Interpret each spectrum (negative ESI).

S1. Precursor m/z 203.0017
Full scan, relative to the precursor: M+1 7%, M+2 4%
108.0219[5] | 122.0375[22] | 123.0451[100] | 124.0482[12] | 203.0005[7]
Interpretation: C7H7O5S-; most likely C7H8O5S as [M-H]-. No structure assigned. Class: Organic sulfuric acids and derivatives. It comes off at 182 s. Collision energy 15.
Structure candidates for C7H8O5S [M-H]-, most likely first: 2-Methoxyphenol sulfate, COc1ccccc1OS(=O)(=O)O 0.26; 3-Methoxyphenol sulfate, COc1cccc(OS(=O)(=O)O)c1 0.07; something else 0.67
Annotated peaks: 123.0451 C7H7O2-; 203.0005 C7H7O5S- (precursor)

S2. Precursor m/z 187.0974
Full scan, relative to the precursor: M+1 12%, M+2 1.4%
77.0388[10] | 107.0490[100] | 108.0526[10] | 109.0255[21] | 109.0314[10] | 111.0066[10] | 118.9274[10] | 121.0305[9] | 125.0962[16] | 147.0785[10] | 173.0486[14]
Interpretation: C9H15O4-; most likely C9H16O4 as [M-H]-. No structure assigned. It comes off at 252 s. Collision energy 15.
Annotated peaks: 77.0388 C6H5-; 107.0490 C7H7O-; 121.0305 C7H5O2-; 125.0962 C8H13O-

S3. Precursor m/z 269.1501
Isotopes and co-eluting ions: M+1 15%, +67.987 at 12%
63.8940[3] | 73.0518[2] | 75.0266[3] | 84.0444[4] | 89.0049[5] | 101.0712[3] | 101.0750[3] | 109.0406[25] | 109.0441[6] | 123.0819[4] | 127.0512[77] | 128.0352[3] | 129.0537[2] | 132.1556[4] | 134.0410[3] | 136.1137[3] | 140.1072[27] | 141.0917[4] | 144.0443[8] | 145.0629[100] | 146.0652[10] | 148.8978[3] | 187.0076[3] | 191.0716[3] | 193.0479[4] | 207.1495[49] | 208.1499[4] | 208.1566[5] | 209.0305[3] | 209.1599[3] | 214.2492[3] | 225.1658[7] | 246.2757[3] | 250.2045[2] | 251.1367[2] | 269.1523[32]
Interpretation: Ion formula C13H21N2O4-; adduct and structure open. Class: Carboxylic acids and derivatives. It comes off at 265 s. Collision energy 15.
Annotated peaks: 109.0406 C5H5N2O-; 127.0512 C5H7N2O2-; 140.1072 C8H14NO-; 141.0917 C8H13O2-; 144.0443 C9H6NO-; 145.0629 C5H9N2O3-; 207.1495 C12H19N2O-; 269.1523 C13H21N2O4- (precursor)

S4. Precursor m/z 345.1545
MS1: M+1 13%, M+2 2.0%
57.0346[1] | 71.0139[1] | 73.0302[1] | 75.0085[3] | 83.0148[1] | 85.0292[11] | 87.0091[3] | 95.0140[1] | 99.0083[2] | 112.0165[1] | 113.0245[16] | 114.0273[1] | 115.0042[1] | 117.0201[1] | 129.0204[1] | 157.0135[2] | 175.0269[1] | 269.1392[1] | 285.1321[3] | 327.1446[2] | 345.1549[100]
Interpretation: Ion formula C16H25O8-; adduct and structure open. It comes off at 290 s. Collision energy 15.
Annotated peaks: 57.0346 C3H5O-; 71.0139 C3H3O2-; 73.0302 C3H5O2-; 75.0085 C2H3O3-; 85.0292 C4H5O2-; 87.0091 C3H3O3-; 95.0140 C5H3O2-; 99.0083 C4H3O3-; 113.0245 C5H5O3-; 117.0201 C4H5O4-; 129.0204 C5H5O4-; 157.0135 C6H5O5-; 269.1392 C14H21O5-; 285.1321 C14H21O6-; 327.1446 C16H23O7-; 345.1549 C16H25O8- (precursor)

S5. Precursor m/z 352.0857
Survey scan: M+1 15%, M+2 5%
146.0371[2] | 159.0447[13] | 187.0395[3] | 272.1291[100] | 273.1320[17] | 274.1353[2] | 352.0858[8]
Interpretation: C16H18NO6S-; most likely C16H19NO6S as [M-H]-. No structure assigned. It comes off at 401 s. Collision energy 15.
Annotated peaks: 159.0447 C10H7O2-; 272.1291 C16H18NO3-; 352.0858 C16H18NO6S- (precursor)

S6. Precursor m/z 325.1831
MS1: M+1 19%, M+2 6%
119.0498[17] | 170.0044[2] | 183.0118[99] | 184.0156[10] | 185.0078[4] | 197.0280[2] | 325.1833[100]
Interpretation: C18H29O3S-; most likely C18H30O3S as [M-H]-. No structure assigned. Class: Benzene and substituted derivatives. It comes off at 466 s. Collision energy 15.
Structure candidates for C18H30O3S [M-H]-, most likely first: 4-dodecan-6-ylbenzenesulfonic acid, CCCCCCC(CCCCC)c1ccc(S(=O)(=O)O)cc1 0.24; 4-dodecan-3-ylbenzenesulfonic acid, CCCCCCCCCC(CC)c1ccc(S(=O)(=O)O)cc1 0.13; 4-dodecan-5-ylbenzenesulfonic acid, CCCCCCCC(CCCC)c1ccc(S(=O)(=O)O)cc1 0.11; Dodecylbenzenesulfonic acid, CCCCCCCCCCCCc1ccc(S(=O)(=O)O)cc1 0.05; 4-dodecan-4-ylbenzenesulfonic acid, CCCCCCCCC(CCC)c1ccc(S(=O)(=O)O)cc1 0.04; something else 0.43
Annotated peaks: 119.0498 C8H7O-; 183.0118 C8H7O3S-; 325.1833 C18H29O3S- (precursor)

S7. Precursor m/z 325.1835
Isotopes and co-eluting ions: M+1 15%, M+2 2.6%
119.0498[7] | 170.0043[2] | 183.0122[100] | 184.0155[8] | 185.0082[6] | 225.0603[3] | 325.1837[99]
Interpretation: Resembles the [M-H]- spectrum of C11-LAS (CCCCCCC(CCCC)c1ccc(S(=O)(=O)O)cc1, m/z 311.1686); the precursor differs by +CH2. Ion C18H29O3S-, neutral C18H30O3S. Treat the relationship as a lead only. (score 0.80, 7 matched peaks). It comes off at 480 s. Collision energy 15.
Annotated peaks: 119.0498 C8H7O-; 183.0122 C8H7O3S-; 325.1837 C18H29O3S- (precursor)

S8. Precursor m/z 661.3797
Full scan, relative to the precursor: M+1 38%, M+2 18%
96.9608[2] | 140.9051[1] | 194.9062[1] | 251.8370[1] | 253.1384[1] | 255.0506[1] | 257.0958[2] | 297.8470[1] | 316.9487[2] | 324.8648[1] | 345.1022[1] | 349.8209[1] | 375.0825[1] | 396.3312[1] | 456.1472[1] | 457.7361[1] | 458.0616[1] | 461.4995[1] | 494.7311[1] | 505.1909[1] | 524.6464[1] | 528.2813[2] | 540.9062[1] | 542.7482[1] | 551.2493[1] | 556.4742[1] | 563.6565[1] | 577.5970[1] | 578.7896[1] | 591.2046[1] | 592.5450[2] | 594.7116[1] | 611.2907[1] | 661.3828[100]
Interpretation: No confident match or formula. It comes off at 509 s. Collision energy 15.

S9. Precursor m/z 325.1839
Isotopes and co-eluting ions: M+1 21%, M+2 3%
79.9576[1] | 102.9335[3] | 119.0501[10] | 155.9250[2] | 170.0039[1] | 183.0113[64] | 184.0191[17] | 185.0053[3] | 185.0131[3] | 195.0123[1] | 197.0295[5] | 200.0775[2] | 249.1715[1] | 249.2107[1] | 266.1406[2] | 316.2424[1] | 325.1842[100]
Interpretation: C18H29O3S-; most likely C18H30O3S as [M-H]-. No structure assigned. Class: Benzene and substituted derivatives. It comes off at 513 s. Collision energy 15.
Structure candidates for C18H30O3S [M-H]-, most likely first: 4-dodecan-6-ylbenzenesulfonic acid, CCCCCCC(CCCCC)c1ccc(S(=O)(=O)O)cc1 0.24; 4-dodecan-3-ylbenzenesulfonic acid, CCCCCCCCCC(CC)c1ccc(S(=O)(=O)O)cc1 0.13; 4-dodecan-5-ylbenzenesulfonic acid, CCCCCCCC(CCCC)c1ccc(S(=O)(=O)O)cc1 0.11; Dodecylbenzenesulfonic acid, CCCCCCCCCCCCc1ccc(S(=O)(=O)O)cc1 0.05; 4-dodecan-4-ylbenzenesulfonic acid, CCCCCCCCC(CCC)c1ccc(S(=O)(=O)O)cc1 0.04; something else 0.43
Annotated peaks: 119.0501 C8H7O-; 183.0113 C8H7O3S-; 197.0295 C9H9O3S-; 325.1842 C18H29O3S- (precursor)

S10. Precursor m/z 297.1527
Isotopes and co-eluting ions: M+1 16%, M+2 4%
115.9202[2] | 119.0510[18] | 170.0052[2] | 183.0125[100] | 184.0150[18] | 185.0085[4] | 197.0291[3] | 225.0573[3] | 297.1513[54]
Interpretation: C16H25O3S-; most likely C16H26O3S as [M-H]-. No structure assigned. It comes off at 618 s. Collision energy 15.
Structure candidates for C16H26O3S [M-H]-, most likely first: 4-decan-3-ylbenzenesulfonic acid, CCCCCCCC(CC)c1ccc(S(=O)(=O)O)cc1 0.18; 4-decan-2-ylbenzenesulfonic acid, CCCCCCCCC(C)c1ccc(S(=O)(=O)O)cc1 0.07; 4-decylbenzenesulfonic acid, CCCCCCCCCCc1ccc(S(=O)(=O)O)cc1 0.05; 4-decan-5-ylbenzenesulfonic acid, CCCCCC(CCCC)c1ccc(S(=O)(=O)O)cc1 0.04; C10-LAS, CCCCCCC(CCC)c1ccc(S(=O)(=O)O)cc1 0.04; something else 0.62
Annotated peaks: 119.0510 C8H7O-; 183.0125 C8H7O3S-; 297.1513 C16H25O3S- (precursor)

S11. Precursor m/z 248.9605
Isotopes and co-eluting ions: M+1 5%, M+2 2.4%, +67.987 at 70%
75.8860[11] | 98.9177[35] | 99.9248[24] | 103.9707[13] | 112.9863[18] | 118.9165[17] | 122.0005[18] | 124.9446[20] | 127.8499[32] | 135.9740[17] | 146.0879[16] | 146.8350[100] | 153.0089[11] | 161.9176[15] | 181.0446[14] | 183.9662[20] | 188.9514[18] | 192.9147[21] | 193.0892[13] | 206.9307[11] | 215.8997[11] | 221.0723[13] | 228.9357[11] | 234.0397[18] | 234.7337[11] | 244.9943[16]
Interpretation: Not annotated. It comes off at 621 s. Collision energy 15.

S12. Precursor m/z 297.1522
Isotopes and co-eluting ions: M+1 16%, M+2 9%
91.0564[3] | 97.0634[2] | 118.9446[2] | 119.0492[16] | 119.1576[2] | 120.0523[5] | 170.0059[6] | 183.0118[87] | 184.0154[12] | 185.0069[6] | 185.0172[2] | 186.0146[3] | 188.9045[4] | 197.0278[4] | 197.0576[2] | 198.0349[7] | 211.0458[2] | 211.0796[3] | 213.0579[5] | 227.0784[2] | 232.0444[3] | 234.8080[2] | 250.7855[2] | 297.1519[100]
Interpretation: C16H25O3S-; most likely C16H26O3S as [M-H]-. No structure assigned. Class: Benzene and substituted derivatives. It comes off at 642 s. Collision energy 15.
Structure candidates for C16H26O3S [M-H]-, most likely first: 4-decan-3-ylbenzenesulfonic acid, CCCCCCCC(CC)c1ccc(S(=O)(=O)O)cc1 0.18; 4-decan-2-ylbenzenesulfonic acid, CCCCCCCCC(C)c1ccc(S(=O)(=O)O)cc1 0.07; 4-decylbenzenesulfonic acid, CCCCCCCCCCc1ccc(S(=O)(=O)O)cc1 0.05; 4-decan-5-ylbenzenesulfonic acid, CCCCCC(CCCC)c1ccc(S(=O)(=O)O)cc1 0.04; C10-LAS, CCCCCCC(CCC)c1ccc(S(=O)(=O)O)cc1 0.04; something else 0.62
Annotated peaks: 119.0492 C8H7O-; 183.0118 C8H7O3S-; 197.0278 C9H9O3S-; 213.0579 C10H13O3S-; 297.1519 C16H25O3S- (precursor)

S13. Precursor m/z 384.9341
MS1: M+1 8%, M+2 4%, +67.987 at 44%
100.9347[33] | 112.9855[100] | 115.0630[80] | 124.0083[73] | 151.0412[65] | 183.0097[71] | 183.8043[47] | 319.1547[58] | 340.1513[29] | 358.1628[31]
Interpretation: Unknown. It comes off at 686 s. Collision energy 15.

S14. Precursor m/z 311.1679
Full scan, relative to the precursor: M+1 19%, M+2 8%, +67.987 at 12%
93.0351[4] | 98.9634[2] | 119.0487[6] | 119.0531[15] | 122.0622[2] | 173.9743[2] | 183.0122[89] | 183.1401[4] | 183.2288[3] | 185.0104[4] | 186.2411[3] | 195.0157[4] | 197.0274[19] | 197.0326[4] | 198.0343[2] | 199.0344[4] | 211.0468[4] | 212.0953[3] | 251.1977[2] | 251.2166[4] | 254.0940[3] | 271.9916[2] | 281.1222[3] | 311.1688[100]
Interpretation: C17H27O3S-; most likely C17H28O3S as [M-H]-. No structure assigned. Class: Benzene and substituted derivatives. It comes off at 720 s. Collision energy 15.
Structure candidates for C17H28O3S [M-H]-, most likely first: C11-LAS, CCCCCCC(CCCC)c1ccc(S(=O)(=O)O)cc1 0.14; 4-undecan-3-ylbenzenesulfonic acid, CCCCCCCCC(CC)c1ccc(S(=O)(=O)O)cc1 0.08; 4-undecan-6-ylbenzenesulfonic acid, CCCCCC(CCCCC)c1ccc(S(=O)(=O)O)cc1 0.03; something else 0.75
Annotated peaks: 93.0351 C6H5O-; 119.0531 C5H11OS-; 183.0122 C8H7O3S-; 183.1401 C11H19O2-; 197.0274 C9H9O3S-; 311.1688 C17H27O3S- (precursor)

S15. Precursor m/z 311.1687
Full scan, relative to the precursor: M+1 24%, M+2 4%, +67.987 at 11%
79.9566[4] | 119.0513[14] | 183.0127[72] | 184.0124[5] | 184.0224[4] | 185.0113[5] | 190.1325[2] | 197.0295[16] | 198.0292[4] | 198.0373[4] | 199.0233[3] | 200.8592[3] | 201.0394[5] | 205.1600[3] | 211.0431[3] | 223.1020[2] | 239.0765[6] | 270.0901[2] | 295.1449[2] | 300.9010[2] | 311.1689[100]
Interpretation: C17H27O3S-; most likely C17H28O3S as [M-H]-. No structure assigned. Class: Benzene and substituted derivatives. It comes off at 729 s. Collision energy 15.
Structure candidates for C17H28O3S [M-H]-, most likely first: 4-undecan-3-ylbenzenesulfonic acid, CCCCCCCCC(CC)c1ccc(S(=O)(=O)O)cc1 0.13; 4-undecan-6-ylbenzenesulfonic acid, CCCCCC(CCCCC)c1ccc(S(=O)(=O)O)cc1 0.11; C11-LAS, CCCCCCC(CCCC)c1ccc(S(=O)(=O)O)cc1 0.07; 4-undecan-2-ylbenzenesulfonic acid, CCCCCCCCCC(C)c1ccc(S(=O)(=O)O)cc1 0.07; something else 0.62
Annotated peaks: 119.0513 C8H7O-; 183.0127 C8H7O3S-; 197.0295 C9H9O3S-; 205.1600 C14H21O-; 239.0765 C12H15O3S-; 311.1689 C17H27O3S- (precursor)

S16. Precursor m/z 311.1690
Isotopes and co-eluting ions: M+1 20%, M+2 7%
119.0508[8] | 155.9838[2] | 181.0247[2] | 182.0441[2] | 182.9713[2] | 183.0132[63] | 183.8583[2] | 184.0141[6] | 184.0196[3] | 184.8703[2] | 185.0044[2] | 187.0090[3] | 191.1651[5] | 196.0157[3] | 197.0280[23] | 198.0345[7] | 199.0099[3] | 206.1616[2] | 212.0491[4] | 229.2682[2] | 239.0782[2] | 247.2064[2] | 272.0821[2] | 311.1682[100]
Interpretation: C17H27O3S-; most likely C17H28O3S as [M-H]-. No structure assigned. Class: Benzene and substituted derivatives. It comes off at 735 s. Collision energy 15.
Structure candidates for C17H28O3S [M-H]-, most likely first: 4-undecan-3-ylbenzenesulfonic acid, CCCCCCCCC(CC)c1ccc(S(=O)(=O)O)cc1 0.13; 4-undecan-6-ylbenzenesulfonic acid, CCCCCC(CCCCC)c1ccc(S(=O)(=O)O)cc1 0.11; C11-LAS, CCCCCCC(CCCC)c1ccc(S(=O)(=O)O)cc1 0.07; 4-undecan-2-ylbenzenesulfonic acid, CCCCCCCCCC(C)c1ccc(S(=O)(=O)O)cc1 0.07; something else 0.62
Annotated peaks: 119.0508 C8H7O-; 183.0132 C8H7O3S-; 191.1651 C10H23O3-; 197.0280 C9H9O3S-; 311.1682 C17H27O3S- (precursor)

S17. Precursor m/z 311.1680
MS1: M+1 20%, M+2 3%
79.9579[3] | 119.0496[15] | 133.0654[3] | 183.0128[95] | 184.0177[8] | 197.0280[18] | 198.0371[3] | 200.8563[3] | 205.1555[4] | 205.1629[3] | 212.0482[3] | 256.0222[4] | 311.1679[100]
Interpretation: C17H27O3S-; most likely C17H28O3S as [M-H]-. No structure assigned. Class: Benzene and substituted derivatives. It comes off at 743 s. Collision energy 15.
Structure candidates for C17H28O3S [M-H]-, most likely first: 4-undecan-3-ylbenzenesulfonic acid, CCCCCCCCC(CC)c1ccc(S(=O)(=O)O)cc1 0.13; 4-undecan-6-ylbenzenesulfonic acid, CCCCCC(CCCCC)c1ccc(S(=O)(=O)O)cc1 0.11; C11-LAS, CCCCCCC(CCCC)c1ccc(S(=O)(=O)O)cc1 0.07; 4-undecan-2-ylbenzenesulfonic acid, CCCCCCCCCC(C)c1ccc(S(=O)(=O)O)cc1 0.07; something else 0.62
Annotated peaks: 119.0496 C8H7O-; 183.0128 C8H7O3S-; 197.0280 C9H9O3S-; 311.1679 C17H27O3S- (precursor)

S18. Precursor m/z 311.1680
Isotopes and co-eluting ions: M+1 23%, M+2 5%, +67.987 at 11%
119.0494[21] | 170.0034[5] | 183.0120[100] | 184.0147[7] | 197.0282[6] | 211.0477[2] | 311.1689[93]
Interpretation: C17H27O3S-; most likely C17H28O3S as [M-H]-. No structure assigned. It comes off at 751 s. Collision energy 15.
Structure candidates for C17H28O3S [M-H]-, most likely first: 4-undecan-3-ylbenzenesulfonic acid, CCCCCCCCC(CC)c1ccc(S(=O)(=O)O)cc1 0.13; 4-undecan-6-ylbenzenesulfonic acid, CCCCCC(CCCCC)c1ccc(S(=O)(=O)O)cc1 0.11; C11-LAS, CCCCCCC(CCCC)c1ccc(S(=O)(=O)O)cc1 0.07; 4-undecan-2-ylbenzenesulfonic acid, CCCCCCCCCC(C)c1ccc(S(=O)(=O)O)cc1 0.07; something else 0.62
Annotated peaks: 119.0494 C8H7O-; 183.0120 C8H7O3S-; 197.0282 C9H9O3S-; 311.1689 C17H27O3S- (precursor)

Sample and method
MS platform: Waters SYNAPT G2-S
